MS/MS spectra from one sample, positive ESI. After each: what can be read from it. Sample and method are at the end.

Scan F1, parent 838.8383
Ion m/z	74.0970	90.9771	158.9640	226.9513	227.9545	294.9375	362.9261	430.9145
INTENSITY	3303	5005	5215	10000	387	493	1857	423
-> Not annotated. RT = 13.3 min

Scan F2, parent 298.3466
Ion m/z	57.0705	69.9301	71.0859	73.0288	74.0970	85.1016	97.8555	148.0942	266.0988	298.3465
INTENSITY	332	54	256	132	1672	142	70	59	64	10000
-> The ion is C20H44N+. Likely class: Organonitrogen compounds. Confidence 1.00. RT = 11.6 min.
Peak formulas, by exact mass: 57.0705: C4H9+; 71.0859: C5H11+; 74.0970: C4H12N+; 85.1016: C6H13+; 298.3465: C20H44N+ precursor

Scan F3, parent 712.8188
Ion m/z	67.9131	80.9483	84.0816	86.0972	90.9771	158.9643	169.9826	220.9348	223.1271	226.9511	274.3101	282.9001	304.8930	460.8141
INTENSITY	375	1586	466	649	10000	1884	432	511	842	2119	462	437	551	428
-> No confident match or formula. RT = 13.6 min

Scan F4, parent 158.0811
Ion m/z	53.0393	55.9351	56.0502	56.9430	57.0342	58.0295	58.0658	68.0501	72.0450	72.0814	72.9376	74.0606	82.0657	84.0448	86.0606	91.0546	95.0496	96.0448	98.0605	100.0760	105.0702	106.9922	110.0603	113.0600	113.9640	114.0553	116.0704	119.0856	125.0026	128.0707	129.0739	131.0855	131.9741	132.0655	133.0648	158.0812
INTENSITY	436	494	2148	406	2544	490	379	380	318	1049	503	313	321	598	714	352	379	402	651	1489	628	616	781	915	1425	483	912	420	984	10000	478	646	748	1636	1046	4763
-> The ion is C7H12NO3+. Confidence 0.97. RT = 14.4 min.
Peak formulas, by exact mass: 53.0393: C4H5+ (loss of C3H7NO3); 56.0502: C3H6N+ (loss of C4H6O3); 57.0342: C3H5O+ (loss of C4H7NO2); 58.0295: C2H4NO+ (loss of C5H8O2); 72.0814: C4H10N+ (loss of C3H2O3); 84.0448: C4H6NO+ (loss of C3H6O2); 86.0606: C4H8NO+ (loss of C3H4O2); 96.0448: C5H6NO+ (loss of C2H6O2); 98.0605: C5H8NO+ (loss of C2H4O2); 100.0760: C5H10NO+ (loss of C2H2O2); 110.0603: C6H8NO+ (loss of CH4O2); 113.0600: C6H9O2+ (loss of CH3NO); 114.0553: C5H8NO2+ (loss of C2H4O); 116.0704: C5H10NO2+ (loss of C2H2O); 128.0707: C6H10NO2+ (loss of CH2O); 132.0655: C5H10NO3+ (loss of C2H2); 158.0812: C7H12NO3+ precursor

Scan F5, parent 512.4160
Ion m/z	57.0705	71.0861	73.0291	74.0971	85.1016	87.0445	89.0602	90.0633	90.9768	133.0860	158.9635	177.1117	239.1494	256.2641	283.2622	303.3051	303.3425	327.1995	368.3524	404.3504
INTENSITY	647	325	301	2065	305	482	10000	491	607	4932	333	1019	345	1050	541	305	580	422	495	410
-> The ion is C26H58NO8+. Likely class: Organooxygen compounds. Confidence 0.95. RT = 11.9 min.
Peak formulas, by exact mass: 57.0705: C4H9+; 87.0445: C4H7O2+; 89.0602: C4H9O2+; 133.0860: C6H13O3+; 256.2641: C16H34NO+

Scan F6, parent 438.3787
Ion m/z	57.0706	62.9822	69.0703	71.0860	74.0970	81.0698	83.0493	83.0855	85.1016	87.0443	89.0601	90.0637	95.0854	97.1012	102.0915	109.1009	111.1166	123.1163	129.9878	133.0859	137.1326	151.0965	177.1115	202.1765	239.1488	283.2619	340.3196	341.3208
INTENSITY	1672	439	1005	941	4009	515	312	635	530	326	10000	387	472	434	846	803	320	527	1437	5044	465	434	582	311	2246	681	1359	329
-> The ion is C23H52NO6+. Likely class: Organooxygen compounds. Confidence 0.97. RT = 11.8 min.
Peak formulas, by exact mass: 57.0706: C4H9+; 69.0703: C5H9+; 71.0860: C5H11+; 81.0698: C6H9+; 83.0855: C6H11+; 85.1016: C6H13+; 95.0854: C7H11+; 97.1012: C7H13+; 109.1009: C8H13+; 123.1163: C9H15+; 137.1326: C10H17+; 151.0965: C6H15O4+; 239.1488: C10H23O6+ (loss of C13H29N)

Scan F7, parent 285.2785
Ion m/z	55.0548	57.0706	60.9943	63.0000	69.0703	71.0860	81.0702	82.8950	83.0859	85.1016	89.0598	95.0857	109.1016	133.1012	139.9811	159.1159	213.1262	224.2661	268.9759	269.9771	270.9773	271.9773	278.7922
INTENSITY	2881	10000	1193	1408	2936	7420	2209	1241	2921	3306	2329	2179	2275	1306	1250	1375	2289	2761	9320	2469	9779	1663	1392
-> Ion C18H37O2+, likely [M+H]+ of C18H36O2; structure open. Likely class: Fatty Acyls. Confidence 0.94. RT = 14.4 min.
Ranked candidates for C18H36O2 [M+H]+: 30% stearic acid, CCCCCCCCCCCCCCCCCC(=O)O; 5% 10,15-dimethylhexadecanoic acid, CC(C)CCCCC(C)CCCCCCCCC(=O)O; 65% something else
Peak formulas, by exact mass: 55.0548: C4H7+; 57.0706: C4H9+; 69.0703: C5H9+; 71.0860: C5H11+; 81.0702: C6H9+; 83.0859: C6H11+; 85.1016: C6H13+; 95.0857: C7H11+ (loss of C11H26O2); 109.1016: C8H13+ (loss of C10H24O2)

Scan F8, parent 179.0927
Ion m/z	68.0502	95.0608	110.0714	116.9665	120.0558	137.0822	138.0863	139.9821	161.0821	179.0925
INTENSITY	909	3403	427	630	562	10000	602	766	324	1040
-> The ion is C8H11N4O+. Confidence 1.00. RT = 15.2 min.
Peak formulas, by exact mass: 68.0502: C4H6N+ (loss of C4H5N3O); 95.0608: C5H7N2+ (loss of C3H4N2O); 110.0714: C5H8N3+ (loss of C3H3NO); 120.0558: C6H6N3+ (loss of C2H5NO); 137.0822: C6H9N4+ (loss of C2H2O); 179.0925: C8H11N4O+ precursor

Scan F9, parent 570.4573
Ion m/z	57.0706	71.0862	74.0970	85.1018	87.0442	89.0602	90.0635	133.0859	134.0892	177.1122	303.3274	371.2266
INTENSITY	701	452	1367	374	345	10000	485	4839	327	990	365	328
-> Ion C29H64NO9+, likely [M+NH4]+ of C29H60O9; structure open. Likely class: Organooxygen compounds. Confidence 0.93. RT = 12.7 min.
Ranked candidates for C29H60O9 [M+NH4]+: 26% CCCCCCCCCCCC(C)OCCOCCOCCOCCOCCOCCOCCOCCO; 14% CCCCCCCCCCCCCOCCOCCOCCOCCOCCOCCOCCOCCO; 4% CCCCCCCCCCC(CC)OCCOCCOCCOCCOCCOCCOCCOCCO (in silico); 3% CCCCCCC(CCCCCC)OCCOCCOCCOCCOCCOCCOCCOCCO (in silico); 53% something else
Peak formulas, by exact mass: 57.0706: C4H9+; 71.0862: C5H11+; 89.0602: C4H9O2+; 133.0859: C6H13O3+; 177.1122: C8H17O4+

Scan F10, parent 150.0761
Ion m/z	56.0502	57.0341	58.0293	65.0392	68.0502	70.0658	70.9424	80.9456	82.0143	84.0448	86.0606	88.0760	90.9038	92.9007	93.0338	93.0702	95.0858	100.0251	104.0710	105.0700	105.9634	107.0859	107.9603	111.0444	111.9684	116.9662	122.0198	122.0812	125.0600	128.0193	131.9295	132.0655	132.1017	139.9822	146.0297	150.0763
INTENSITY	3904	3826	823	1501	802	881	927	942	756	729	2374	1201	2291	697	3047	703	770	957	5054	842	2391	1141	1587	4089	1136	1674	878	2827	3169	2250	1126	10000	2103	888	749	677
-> Ion C5H12NO4+, likely [M+H]+ of C5H11NO4; structure open. Confidence 0.92. RT = 14.3 min.
Peak formulas, by exact mass: 56.0502: C3H6N+ (loss of C2H6O4); 57.0341: C3H5O+ (loss of C2H7NO3); 58.0293: C2H4NO+ (loss of C3H8O3); 68.0502: C4H6N+ (loss of CH6O4); 70.0658: C4H8N+ (loss of CH4O4); 84.0448: C4H6NO+ (loss of CH6O3); 86.0606: C4H8NO+ (loss of CH2O2 + H2O); 88.0760: C4H10NO+ (loss of CH2O3); 104.0710: C4H10NO2+ (loss of CH2O2); 122.0812: C4H12NO3+ (loss of CO); 132.0655: C5H10NO3+ (loss of H2O); 150.0763: C5H12NO4+ precursor

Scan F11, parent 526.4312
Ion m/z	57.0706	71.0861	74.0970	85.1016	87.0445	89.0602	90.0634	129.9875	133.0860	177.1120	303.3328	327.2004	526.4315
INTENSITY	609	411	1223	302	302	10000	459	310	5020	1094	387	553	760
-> Ion C27H60NO8+, likely [M+NH4]+ of C27H56O8; structure open. Likely class: Organooxygen compounds. Confidence 0.95. RT = 12.1 min.
Ranked candidates for C27H56O8 [M+NH4]+: 19% CCCCCCCCCCCCCOCCOCCOCCOCCOCCOCCOCCO; 10% CCCCCCCCCCCC(C)OCCOCCOCCOCCOCCOCCOCCO (in silico); 71% something else
Peak formulas, by exact mass: 57.0706: C4H9+; 71.0861: C5H11+; 526.4315: C27H60NO8+ precursor

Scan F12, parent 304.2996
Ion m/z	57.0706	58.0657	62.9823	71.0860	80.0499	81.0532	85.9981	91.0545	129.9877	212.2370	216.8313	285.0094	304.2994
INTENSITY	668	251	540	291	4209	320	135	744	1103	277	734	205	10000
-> Cetylpyridinium, CCCCCCCCCCCCCCCC[n+]1ccccc1 or a close isomer (C21H38N, [M]+). Likely class: Pyridines and derivatives. Confidence 0.92. RT = 12.1 min.
Ranked candidates for C21H38N [M]+: 92% Cetylpyridinium, CCCCCCCCCCCCCCCC[n+]1ccccc1; 8% something else
Peak formulas, by exact mass: 57.0706: C4H9+; 58.0657: C3H8N+; 71.0860: C5H11+; 80.0499: C5H6N+; 91.0545: C7H7+; 304.2994: C21H38N+ precursor

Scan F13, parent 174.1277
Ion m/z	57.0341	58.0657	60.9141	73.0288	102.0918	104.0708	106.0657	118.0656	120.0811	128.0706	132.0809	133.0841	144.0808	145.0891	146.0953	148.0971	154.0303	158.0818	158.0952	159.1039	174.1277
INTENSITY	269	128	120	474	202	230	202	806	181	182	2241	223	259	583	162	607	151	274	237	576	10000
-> Ion C12H16N+, likely [M+H]+ of C12H15N; structure open. Confidence 0.92. RT = 11.6 min.
Ranked candidates for C12H15N [M+H]+: 44% 2,2,4-Trimethyl-1,2-dihydroquinoline, CC1=CC(C)(C)Nc2ccccc21; 56% something else
Peak formulas, by exact mass: 58.0657: C3H8N+ (loss of C9H8); 106.0657: C7H8N+ (loss of C5H8); 118.0656: C8H8N+ (loss of C4H8); 120.0811: C8H10N+ (loss of C4H6); 132.0809: C9H10N+ (loss of C3H6); 144.0808: C10H10N+ (loss of C2H6); 145.0891: C10H11N+•; 159.1039: C11H13N+•; 174.1277: C12H16N+ precursor

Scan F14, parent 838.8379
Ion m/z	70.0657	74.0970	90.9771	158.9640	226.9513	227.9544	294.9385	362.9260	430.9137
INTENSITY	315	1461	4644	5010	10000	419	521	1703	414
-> No annotation. RT = 13.1 min

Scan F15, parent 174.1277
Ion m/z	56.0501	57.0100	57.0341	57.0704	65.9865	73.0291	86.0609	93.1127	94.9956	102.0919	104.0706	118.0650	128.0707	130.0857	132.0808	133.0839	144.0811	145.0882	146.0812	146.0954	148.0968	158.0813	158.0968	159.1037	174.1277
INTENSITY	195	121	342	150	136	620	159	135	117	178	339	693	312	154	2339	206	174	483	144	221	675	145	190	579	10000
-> Ion C12H16N+, likely [M+H]+ of C12H15N; structure open. Confidence 0.93. RT = 13.5 min.
Ranked candidates for C12H15N [M+H]+: 44% 2,2,4-Trimethyl-1,2-dihydroquinoline, CC1=CC(C)(C)Nc2ccccc21; 56% something else
Peak formulas, by exact mass: 56.0501: C3H6N+ (loss of C9H10); 57.0704: C4H9+ (loss of C8H7N); 118.0650: C8H8N+ (loss of C4H8); 132.0808: C9H10N+ (loss of C3H6); 144.0811: C10H10N+ (loss of C2H6); 145.0882: C10H11N+•; 158.0968: C11H12N+ (loss of CH4); 174.1277: C12H16N+ precursor

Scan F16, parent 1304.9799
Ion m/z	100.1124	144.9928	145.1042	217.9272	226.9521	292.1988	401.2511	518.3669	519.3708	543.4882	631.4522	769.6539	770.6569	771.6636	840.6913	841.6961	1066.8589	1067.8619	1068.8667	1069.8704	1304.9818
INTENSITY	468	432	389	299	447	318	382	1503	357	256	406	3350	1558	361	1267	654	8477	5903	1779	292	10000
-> No annotation. RT = 12.5 min

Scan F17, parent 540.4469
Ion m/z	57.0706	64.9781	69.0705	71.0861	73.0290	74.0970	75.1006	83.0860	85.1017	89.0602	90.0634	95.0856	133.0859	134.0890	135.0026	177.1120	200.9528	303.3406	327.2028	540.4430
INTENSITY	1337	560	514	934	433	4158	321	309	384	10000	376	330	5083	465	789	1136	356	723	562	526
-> The ion is C28H62NO8+. Likely class: Organooxygen compounds. Confidence 0.94. RT = 12.0 min.
Peak formulas, by exact mass: 57.0706: C4H9+; 69.0705: C5H9+; 71.0861: C5H11+; 73.0290: C3H5O2+; 327.2028: C14H31O8+; 540.4430: C28H62NO8+ precursor

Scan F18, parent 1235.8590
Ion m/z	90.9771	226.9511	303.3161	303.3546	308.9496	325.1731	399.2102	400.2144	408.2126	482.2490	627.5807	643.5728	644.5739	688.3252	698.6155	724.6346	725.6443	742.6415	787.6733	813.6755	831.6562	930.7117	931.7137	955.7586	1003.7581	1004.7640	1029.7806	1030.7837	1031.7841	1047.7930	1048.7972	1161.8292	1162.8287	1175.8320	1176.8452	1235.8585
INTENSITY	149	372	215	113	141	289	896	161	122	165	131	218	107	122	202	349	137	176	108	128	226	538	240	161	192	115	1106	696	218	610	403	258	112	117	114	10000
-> No confident match or formula. RT = 12.4 min

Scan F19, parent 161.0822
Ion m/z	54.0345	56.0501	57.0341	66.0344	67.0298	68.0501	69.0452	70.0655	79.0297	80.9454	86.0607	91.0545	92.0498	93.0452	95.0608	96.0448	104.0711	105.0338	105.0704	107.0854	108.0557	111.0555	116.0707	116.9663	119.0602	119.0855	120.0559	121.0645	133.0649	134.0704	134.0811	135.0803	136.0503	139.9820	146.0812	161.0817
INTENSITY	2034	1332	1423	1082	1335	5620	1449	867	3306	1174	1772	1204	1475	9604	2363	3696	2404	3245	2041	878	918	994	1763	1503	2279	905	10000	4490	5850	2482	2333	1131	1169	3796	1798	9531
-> The ion is C8H9N4+. Confidence 0.96. RT = 14.9 min.
Peak formulas, by exact mass: 54.0345: C3H4N+ (loss of C5H5N3); 56.0501: C3H6N+ (loss of C5H3N3); 66.0344: C4H4N+ (loss of C4H5N3); 67.0298: C3H3N2+ (loss of C5H6N2); 68.0501: C4H6N+ (loss of C4H3N3); 69.0452: C3H5N2+ (loss of C5H4N2); 79.0297: C4H3N2+ (loss of C4H6N2); 92.0498: C6H6N+ (loss of C2H3N3); 93.0452: C5H5N2+ (loss of C3H4N2); 95.0608: C5H7N2+ (loss of C3H2N2); 108.0557: C5H6N3+ (loss of C3H3N); 119.0602: C7H7N2+ (loss of CH2N2); 120.0559: C6H6N3+ (loss of C2H3N); 121.0645: C6H7N3+•; 133.0649: C7H7N3+•; 135.0803: C7H9N3+•; 161.0817: C8H9N4+ precursor

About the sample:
Source given for the study: environmental samples
Acquired on: Q Exactive HF
Preparation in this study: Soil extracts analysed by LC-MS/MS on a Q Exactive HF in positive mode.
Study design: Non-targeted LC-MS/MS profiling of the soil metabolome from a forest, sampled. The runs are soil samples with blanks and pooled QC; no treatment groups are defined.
Method: positive mode LC-MS/MS, Q Exactive HF
Setting: forest
Material: forest soil
Project: Tuebingen Forest Soil Meta-Metabolome
Keywords: Soil, Meta-Metabolome
